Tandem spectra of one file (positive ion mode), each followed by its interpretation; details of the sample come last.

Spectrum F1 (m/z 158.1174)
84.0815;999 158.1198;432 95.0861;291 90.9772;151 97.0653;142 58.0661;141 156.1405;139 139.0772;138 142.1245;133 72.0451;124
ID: Ion formula C8H16NO2+; adduct and structure open. Eluted at 52 s.
Peaks: 158.1198: C8H16NO2+ precursor | 97.0653: C6H9O+ (C2H7NO lost) | 95.0861: C7H11+ (CH5NO2 lost) | 84.0815: C5H10N+ (C3H6O2 lost) | 72.0451: C3H6NO+ (C5H10O lost) | 58.0661: C3H8N+

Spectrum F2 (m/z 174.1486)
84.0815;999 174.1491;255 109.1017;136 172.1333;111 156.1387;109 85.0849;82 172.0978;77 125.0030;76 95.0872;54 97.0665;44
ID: C9H20NO2+; most likely C9H19NO2 as [M+H]+. No structure assigned. Eluted at 53 s.
Peaks: 174.1491: C9H20NO2+ precursor | 156.1387: C9H18NO+ (H2O lost) | 109.1017: C8H13+ (CH7NO2 lost) | 97.0665: C6H9O+ (C3H11NO lost) | 95.0872: C7H11+ (C2H9NO2 lost) | 84.0815: C5H10N+ (C4H10O2 lost)

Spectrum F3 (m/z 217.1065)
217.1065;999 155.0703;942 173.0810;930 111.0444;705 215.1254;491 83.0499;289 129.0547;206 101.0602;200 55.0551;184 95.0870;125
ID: Ion formula C10H17O5+; adduct and structure open. Eluted at 61 s.
Peaks: 217.1065: C10H17O5+ precursor | 173.0810: C8H13O4+ (C2H4O lost) | 155.0703: C8H11O3+ (C2H6O2 lost) | 129.0547: C6H9O3+ (C4H8O2 lost) | 111.0444: C6H7O2+ | 101.0602: C5H9O2+ | 95.0870: C7H11+ | 83.0499: C5H7O+ | 55.0551: C4H7+

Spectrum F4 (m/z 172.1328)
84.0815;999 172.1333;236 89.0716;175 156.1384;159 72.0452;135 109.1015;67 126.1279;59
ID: Ion formula C9H18NO2+; adduct and structure open. Eluted at 67 s.
Peaks: 172.1333: C9H18NO2+ precursor | 126.1279: C8H16N+ (CH2O2 lost) | 109.1015: C8H13+ (CH5NO2 lost) | 84.0815: C5H10N+ (C4H8O2 lost) | 72.0452: C3H6NO+

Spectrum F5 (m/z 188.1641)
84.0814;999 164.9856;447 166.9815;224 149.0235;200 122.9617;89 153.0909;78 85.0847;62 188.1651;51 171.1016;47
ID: C10H22NO2+; most likely C10H21NO2 as [M+H]+. No structure assigned. Eluted at 76 s.
Peaks: 188.1651: C10H22NO2+ precursor | 84.0814: C5H10N+

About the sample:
Source given for the study: Law enforcement seizures, Powder
Extract: methanol
Material: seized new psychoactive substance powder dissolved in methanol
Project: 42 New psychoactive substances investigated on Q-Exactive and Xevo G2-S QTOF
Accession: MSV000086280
